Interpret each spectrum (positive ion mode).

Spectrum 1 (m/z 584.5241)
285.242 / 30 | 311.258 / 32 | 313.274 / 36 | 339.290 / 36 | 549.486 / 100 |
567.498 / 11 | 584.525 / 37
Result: diacylglycerol; DG 32:1; C35H66O5; [M+NH4]+. Elutes at 7.4 min.

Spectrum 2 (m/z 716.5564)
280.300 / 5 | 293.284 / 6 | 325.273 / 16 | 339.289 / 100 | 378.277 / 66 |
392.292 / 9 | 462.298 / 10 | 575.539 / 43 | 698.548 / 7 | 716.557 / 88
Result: Ion C40H79NO7P+, likely [M+H]+ of C40H78NO7P; structure open. Class: Glycerophospholipids. Estimated probability 1.00. Elutes at 7.4 min.

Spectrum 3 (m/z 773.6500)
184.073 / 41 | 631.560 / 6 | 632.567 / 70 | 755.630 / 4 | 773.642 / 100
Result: sphingomyelin; SM 39:1;O2; C44H89N2O6P; [M+H]+. Only the total of carbons and double bonds is known. Elutes at 7.4 min.

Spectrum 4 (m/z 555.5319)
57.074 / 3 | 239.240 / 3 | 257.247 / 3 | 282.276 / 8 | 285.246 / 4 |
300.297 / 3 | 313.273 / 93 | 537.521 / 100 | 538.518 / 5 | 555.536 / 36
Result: Composition C35H71O4+; not identified further. Class: Glycerolipids. Estimated probability 1.00. Elutes at 7.5 min.

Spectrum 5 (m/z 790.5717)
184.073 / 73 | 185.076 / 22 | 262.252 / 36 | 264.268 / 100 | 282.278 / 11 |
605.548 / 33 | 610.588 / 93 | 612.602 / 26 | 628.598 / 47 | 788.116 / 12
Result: [M+H]+ of PC O-38:7, C46H80NO7P (rule-based lipid annotation). Only the total of carbons and double bonds is known. Elutes at 7.5 min.

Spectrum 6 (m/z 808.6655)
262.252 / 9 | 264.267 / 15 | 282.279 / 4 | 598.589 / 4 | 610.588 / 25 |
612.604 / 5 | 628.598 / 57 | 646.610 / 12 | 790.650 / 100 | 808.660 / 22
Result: Ion C48H90NO8+, likely [M+H]+ of C48H89NO8; structure open. Class: Sphingolipids. Estimated probability 0.99. Elutes at 7.5 min.

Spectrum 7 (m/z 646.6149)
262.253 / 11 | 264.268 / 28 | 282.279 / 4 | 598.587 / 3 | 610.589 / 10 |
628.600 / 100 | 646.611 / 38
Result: Peaks explained: 628.600 C42H78NO2+, 610.589 C42H76NO+, 264.268 C18H34N+, 262.253 C18H32N+. Ion C42H80NO3+, likely [M+H]+ of C42H79NO3; structure open. Class: Sphingolipids. Estimated probability 0.99. Elutes at 7.5 min.

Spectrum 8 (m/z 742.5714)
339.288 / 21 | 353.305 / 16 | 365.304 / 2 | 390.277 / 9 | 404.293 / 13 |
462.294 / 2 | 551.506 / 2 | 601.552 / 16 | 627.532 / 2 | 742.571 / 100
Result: Ion C42H81NO7P+, likely [M+H]+ of C42H80NO7P; structure open. Class: Glycerophospholipids. Estimated probability 0.98. Elutes at 7.5 min.

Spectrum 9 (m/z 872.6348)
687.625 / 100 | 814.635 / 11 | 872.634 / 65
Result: Ion C48H91NO10P+, likely [M+H]+ of C48H90NO10P; structure open. Class: Glycerophospholipids. Estimated probability 1.00. Elutes at 7.5 min.

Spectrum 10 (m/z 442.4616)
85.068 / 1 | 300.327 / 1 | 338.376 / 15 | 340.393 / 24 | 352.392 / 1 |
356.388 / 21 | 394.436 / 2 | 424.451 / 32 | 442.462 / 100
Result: Composition C28H60NO2+; not identified further. Estimated probability 0.96. Elutes at 7.5 min.

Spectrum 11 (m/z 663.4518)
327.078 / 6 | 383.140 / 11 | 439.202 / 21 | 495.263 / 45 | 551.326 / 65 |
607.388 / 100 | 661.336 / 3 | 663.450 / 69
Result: Losses: C4H8 (butene) to 607.388. [M+H]+ of Tris(2,4-di-tert-butylphenyl)phosphate (C42H63O4P); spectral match. CC(C)(C)c1ccc(OP(=O)(Oc2ccc(C(C)(C)C)cc2C(C)(C)C)Oc2ccc(C(C)(C)C)cc2C(C)(C)C)c(C(C)(C)C)c1. (Organic phosphoric acids and derivatives). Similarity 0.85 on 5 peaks. Elutes at 7.5 min.

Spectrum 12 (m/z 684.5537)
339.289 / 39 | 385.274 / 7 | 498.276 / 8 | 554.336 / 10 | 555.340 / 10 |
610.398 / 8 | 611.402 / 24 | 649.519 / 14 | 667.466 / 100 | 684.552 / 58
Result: Head-group and chain ions give diacylglycerol: DG 18:1_22:6, C43H70O5, [M+NH4]+. Double-bond positions are not determined. Elutes at 7.5 min.

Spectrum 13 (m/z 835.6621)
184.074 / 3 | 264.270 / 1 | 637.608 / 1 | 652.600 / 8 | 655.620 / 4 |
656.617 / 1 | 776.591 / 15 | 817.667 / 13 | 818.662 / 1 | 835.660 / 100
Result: [M+Na]+ of SM 42:2;O2, C47H93N2O6P. Estimated probability 0.92. Elutes at 7.6 min.

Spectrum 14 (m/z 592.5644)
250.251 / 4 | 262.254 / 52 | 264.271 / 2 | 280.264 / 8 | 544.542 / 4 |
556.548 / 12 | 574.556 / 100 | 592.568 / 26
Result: Composition C38H74NO3+; not identified further. Estimated probability 1.00. Elutes at 7.6 min.

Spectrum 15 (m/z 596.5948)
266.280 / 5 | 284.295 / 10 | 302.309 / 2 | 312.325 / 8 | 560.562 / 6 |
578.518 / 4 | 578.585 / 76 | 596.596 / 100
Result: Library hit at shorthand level: Cer 38:0;O2 | C38H77NO3 | [M+H]+. Sum composition; the individual chains are not resolved. Class: ceramide. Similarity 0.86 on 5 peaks. Elutes at 7.6 min.

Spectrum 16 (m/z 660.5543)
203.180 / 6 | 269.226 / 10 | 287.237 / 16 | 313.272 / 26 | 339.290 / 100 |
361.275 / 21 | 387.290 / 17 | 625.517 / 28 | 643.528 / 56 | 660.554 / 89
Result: Fragments are those of a diacylglycerol. Mass fits DG 38:5, C41H70O5, as [M+NH4]+. Sum composition; the individual chains are not resolved. Elutes at 7.6 min.

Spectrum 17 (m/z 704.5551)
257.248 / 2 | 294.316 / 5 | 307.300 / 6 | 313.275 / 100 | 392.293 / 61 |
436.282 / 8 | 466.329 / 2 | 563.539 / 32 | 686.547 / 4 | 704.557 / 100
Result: Fragment formulas: 563.539 C37H71O3+, 392.293 C20H43NO4P+, 313.275 C19H37O3+. Ion C39H79NO7P+, likely [M+H]+ of C39H78NO7P; structure open. Class: Glycerophospholipids. Estimated probability 1.00. Elutes at 7.6 min.

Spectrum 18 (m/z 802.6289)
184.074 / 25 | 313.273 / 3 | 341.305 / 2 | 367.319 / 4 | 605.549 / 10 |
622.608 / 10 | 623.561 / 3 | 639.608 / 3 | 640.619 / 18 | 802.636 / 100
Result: phosphatidylcholine; PC 37:1; C45H88NO8P; [M+H]+. Sum composition; the individual chains are not resolved. Elutes at 7.6 min.

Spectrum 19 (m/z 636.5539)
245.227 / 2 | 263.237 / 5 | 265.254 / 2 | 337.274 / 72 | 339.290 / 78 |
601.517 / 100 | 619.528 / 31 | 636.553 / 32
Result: Head-group and chain ions give diacylglycerol: DG 18:1_18:2, C39H70O5, [M+NH4]+. Elutes at 7.6 min.

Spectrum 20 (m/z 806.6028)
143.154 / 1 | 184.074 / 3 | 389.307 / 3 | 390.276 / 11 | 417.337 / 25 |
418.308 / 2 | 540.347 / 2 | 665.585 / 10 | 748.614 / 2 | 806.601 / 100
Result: Composition C47H85NO7P+; not identified further. Class: Glycerophospholipids. Estimated probability 0.99. Elutes at 7.6 min.

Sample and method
Source: Mus musculus
Sample metadata: strain: C57BL/6; time: 16 weeks of age; material: dorsal root ganglia; treatment: high-fat diet plus streptozotocin
Project: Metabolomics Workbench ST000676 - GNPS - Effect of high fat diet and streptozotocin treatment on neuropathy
